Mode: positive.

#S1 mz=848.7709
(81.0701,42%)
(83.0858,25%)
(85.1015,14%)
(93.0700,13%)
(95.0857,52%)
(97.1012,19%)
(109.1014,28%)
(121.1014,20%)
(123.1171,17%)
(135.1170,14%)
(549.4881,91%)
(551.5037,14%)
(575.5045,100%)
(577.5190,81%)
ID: Level 3: TG 50:2 | C53H98O6 | [M+NH4]+. RT = 634 s.
Peaks:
  577.5190 C37H69O4+
  575.5045 C37H67O4+
  551.5037 C35H67O4+
  549.4881 C35H65O4+
  135.1170 C10H15+
  123.1171 C9H15+
  121.1014 C9H13+
  109.1014 C8H13+
  97.1012 C7H13+
  95.0857 C7H11+
  93.0700 C7H9+
  85.1015 C6H13+
  83.0858 C6H11+
  81.0701 C6H9+

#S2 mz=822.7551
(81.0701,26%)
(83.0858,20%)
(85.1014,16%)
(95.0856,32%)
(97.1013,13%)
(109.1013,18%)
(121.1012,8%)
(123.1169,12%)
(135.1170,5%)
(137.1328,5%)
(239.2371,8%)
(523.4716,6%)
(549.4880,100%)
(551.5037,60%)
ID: [M+NH4]+ of TG 48:1, C51H96O6 (rule-based lipid annotation). RT = 650 s.
Peaks:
  551.5037 C35H67O4+
  549.4880 C35H65O4+
  523.4716 C33H63O4+
  239.2371 C16H31O+
  137.1328 C10H17+
  135.1170 C10H15+
  123.1169 C9H15+
  121.1012 C9H13+
  109.1013 C8H13+
  97.1013 C7H13+
  95.0856 C7H11+
  85.1014 C6H13+
  83.0858 C6H11+
  81.0701 C6H9+

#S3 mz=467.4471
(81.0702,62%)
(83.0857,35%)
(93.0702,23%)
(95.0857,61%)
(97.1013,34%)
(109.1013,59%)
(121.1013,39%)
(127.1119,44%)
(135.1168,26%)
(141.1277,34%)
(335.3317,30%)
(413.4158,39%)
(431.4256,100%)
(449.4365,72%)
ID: C30H59O3+; most likely C30H58O3 as [M+H]+. No structure assigned. Likely class: Fatty Acyls. Confidence 0.78. RT = 592 s.
Peaks:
  449.4365 C30H57O2+ (H2O lost)
  431.4256 C30H55O+ (2 H2O lost)
  413.4158 C30H53+ (3 H2O lost)
  335.3317 C23H43O+ (C7H16O2 lost)
  141.1277 C9H17O+
  135.1168 C10H15+
  127.1119 C8H15O+
  121.1013 C9H13+
  109.1013 C8H13+
  97.1013 C7H13+
  95.0857 C7H11+
  93.0702 C7H9+
  83.0857 C6H11+
  81.0702 C6H9+

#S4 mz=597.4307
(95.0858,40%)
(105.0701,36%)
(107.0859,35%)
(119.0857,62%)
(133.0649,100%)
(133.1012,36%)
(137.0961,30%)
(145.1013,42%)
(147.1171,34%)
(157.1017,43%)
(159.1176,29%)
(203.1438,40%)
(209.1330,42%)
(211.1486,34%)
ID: Ion formula probably C41H57O3+. Confidence 0.56. RT = 601 s.
Peaks:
  211.1486 C16H19+
  209.1330 C16H17+
  203.1438 C14H19O+
  159.1176 C12H15+
  157.1017 C12H13+
  147.1171 C11H15+
  145.1013 C11H13+
  137.0961 C9H13O+
  133.1012 C10H13+
  133.0649 C9H9O+
  119.0857 C9H11+
  107.0859 C8H11+
  105.0701 C8H9+
  95.0858 C7H11+
Ranked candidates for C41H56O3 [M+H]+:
  COC(C)(C)C(O)C=CC(C)=CC=CC(C)=CC=CC(C)=CC=CC=C(C)C=CC=C(C)C=CC1=C(C)C(=O)CCC1(C)C (in silico), p=6%
  2'-methoxy-1'-hydroxy-beta,psi-caroten-4-one, COC(C=CC(C)=CC=CC(C)=CC=CC(C)=CC=CC=C(C)C=CC=C(C)C=CC1=C(C)C(=O)CCC1(C)C)C(C)(C)O, p=5%
  other, p=89%

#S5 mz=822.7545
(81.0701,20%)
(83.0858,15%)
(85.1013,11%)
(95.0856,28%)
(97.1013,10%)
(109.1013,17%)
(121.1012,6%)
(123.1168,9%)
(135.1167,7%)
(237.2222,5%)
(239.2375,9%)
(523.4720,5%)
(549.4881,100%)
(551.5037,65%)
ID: [M+NH4]+ of TG 48:1, C51H96O6 (rule-based lipid annotation). RT = 678 s.
Peaks:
  551.5037 C35H67O4+
  549.4881 C35H65O4+
  523.4720 C33H63O4+
  239.2375 C16H31O+
  237.2222 C16H29O+
  135.1167 C10H15+
  123.1168 C9H15+
  121.1012 C9H13+
  109.1013 C8H13+
  97.1013 C7H13+
  95.0856 C7H11+
  85.1013 C6H13+
  83.0858 C6H11+
  81.0701 C6H9+

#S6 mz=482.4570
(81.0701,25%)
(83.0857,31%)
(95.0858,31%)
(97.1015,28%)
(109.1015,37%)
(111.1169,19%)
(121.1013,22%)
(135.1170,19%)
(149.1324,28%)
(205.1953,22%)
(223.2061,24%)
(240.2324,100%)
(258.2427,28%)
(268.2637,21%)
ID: Ion formula probably C30H60NO3+. This ion alone may not settle the call. Confidence 0.57. RT = 663 s.
Peaks:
  268.2637 C17H34NO+
  258.2427 C15H32NO2+
  240.2324 C15H30NO+
  223.2061 C15H27O+
  205.1953 C15H25+
  149.1324 C11H17+
  135.1170 C10H15+
  121.1013 C9H13+
  111.1169 C8H15+
  109.1015 C8H13+
  97.1015 C7H13+
  95.0858 C7H11+
  83.0857 C6H11+
  81.0701 C6H9+

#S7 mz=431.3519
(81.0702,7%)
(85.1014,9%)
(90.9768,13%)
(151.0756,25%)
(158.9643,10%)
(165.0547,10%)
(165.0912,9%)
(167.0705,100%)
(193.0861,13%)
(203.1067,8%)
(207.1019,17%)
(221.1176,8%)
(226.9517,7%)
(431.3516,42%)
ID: Ion formula probably C28H47O3+. Confidence 0.78. RT = 622 s.
Peaks:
  431.3516 C28H47O3+ precursor
  221.1176 C13H17O3+
  207.1019 C12H15O3+
  203.1067 C13H15O2+
  193.0861 C11H13O3+
  167.0705 C9H11O3+
  165.0912 C10H13O2+
  165.0547 C9H9O3+
  151.0756 C9H11O2+
  85.1014 C6H13+
  81.0702 C6H9+

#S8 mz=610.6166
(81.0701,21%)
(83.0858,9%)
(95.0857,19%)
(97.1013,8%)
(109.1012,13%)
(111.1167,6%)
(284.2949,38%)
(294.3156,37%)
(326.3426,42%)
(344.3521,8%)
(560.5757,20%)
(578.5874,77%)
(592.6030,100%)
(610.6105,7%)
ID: C39H80NO3+; most likely C39H79NO3 as [M+H]+. No structure assigned. Confidence 1.00. RT = 642 s.
Peaks:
  610.6105 C39H80NO3+ precursor
  592.6030 C39H78NO2+ (H2O lost)
  578.5874 C38H76NO2+ (CH4O lost)
  560.5757 C38H74NO+ (CH6O2 lost)
  344.3521 C21H46NO2+
  326.3426 C21H44NO+
  294.3156 C20H40N+
  284.2949 C18H38NO+
  111.1167 C8H15+
  109.1012 C8H13+
  97.1013 C7H13+
  95.0857 C7H11+
  83.0858 C6H11+
  81.0701 C6H9+

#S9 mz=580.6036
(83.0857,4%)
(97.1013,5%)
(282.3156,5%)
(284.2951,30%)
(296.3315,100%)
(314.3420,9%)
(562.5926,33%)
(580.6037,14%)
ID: Level 3: related to Cer 38:0;O2, with -O (-15.9949 Da). That gives C38H77NO2 ([M+H]+). The link is tentative. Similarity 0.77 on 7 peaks. RT = 657 s.
Peaks:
  580.6037 C38H78NO2+ precursor
  562.5926 C38H76NO+ (H2O lost)
  314.3420 C20H44NO+
  296.3315 C20H42N+
  284.2951 C18H38NO+
  282.3156 C19H40N+
  97.1013 C7H13+

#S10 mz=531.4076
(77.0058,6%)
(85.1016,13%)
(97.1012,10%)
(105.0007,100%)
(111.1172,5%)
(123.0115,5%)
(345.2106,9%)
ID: C30H59O5S+; most likely C30H58O5S as [M+H]+. No structure assigned. Confidence 0.97. RT = 636 s.
Peaks:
  345.2106 C18H33O4S+ (C12H26O lost)
  123.0115 C3H7O3S+
  111.1172 C8H15+
  105.0007 C3H5O2S+
  97.1012 C7H13+
  85.1016 C6H13+
  77.0058 C2H5OS+
Ranked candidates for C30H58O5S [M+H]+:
  Didodecyl 3,3'-sulphinylbispropionate, CCCCCCCCCCCCOC(=O)CC[S+]([O-])CCC(=O)OCCCCCCCCCCCC, p=44%
  CCCCCCCCCCCCOC(=O)CCSCCC(=O)OCCCCCCC(O)CCCCC, p=4%
  CCCCCCCCCCCCOC(=O)CCSCC(O)C(=O)OCCCCCCCCCCCC, p=3%
  CCCCCCCCCCCCOC(=O)CCSCCC(=O)OCCCCCCCCCCCCO (in silico), p=3%
  other, p=46%

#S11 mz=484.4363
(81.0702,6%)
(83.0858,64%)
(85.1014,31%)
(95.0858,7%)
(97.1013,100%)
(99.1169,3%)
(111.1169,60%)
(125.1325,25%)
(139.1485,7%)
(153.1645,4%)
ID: Ion formula probably C29H58NO4+. Confidence 0.50. RT = 644 s.
Peaks:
  153.1645 C11H21+
  139.1485 C10H19+
  125.1325 C9H17+
  111.1169 C8H15+
  97.1013 C7H13+
  95.0858 C7H11+
  85.1014 C6H13+
  83.0858 C6H11+
  81.0702 C6H9+

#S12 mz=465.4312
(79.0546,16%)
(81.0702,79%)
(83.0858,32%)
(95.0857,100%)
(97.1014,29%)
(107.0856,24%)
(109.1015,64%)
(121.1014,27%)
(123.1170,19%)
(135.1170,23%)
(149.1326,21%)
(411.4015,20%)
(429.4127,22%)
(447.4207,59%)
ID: The ion is C30H57O3+. Confidence 0.97. RT = 608 s.
Peaks:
  447.4207 C30H55O2+ (H2O lost)
  149.1326 C11H17+
  135.1170 C10H15+
  123.1170 C9H15+
  121.1014 C9H13+
  109.1015 C8H13+
  107.0856 C8H11+
  97.1014 C7H13+
  95.0857 C7H11+
  83.0858 C6H11+
  81.0702 C6H9+
  79.0546 C6H7+

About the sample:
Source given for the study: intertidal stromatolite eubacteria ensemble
Mass spectrometer: Q Exactive
Preparation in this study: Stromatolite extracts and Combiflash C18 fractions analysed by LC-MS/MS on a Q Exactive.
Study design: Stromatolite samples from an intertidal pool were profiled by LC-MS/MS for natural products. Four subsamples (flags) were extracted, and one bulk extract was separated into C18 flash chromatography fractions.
This injection: setting: intertidal pool
Title: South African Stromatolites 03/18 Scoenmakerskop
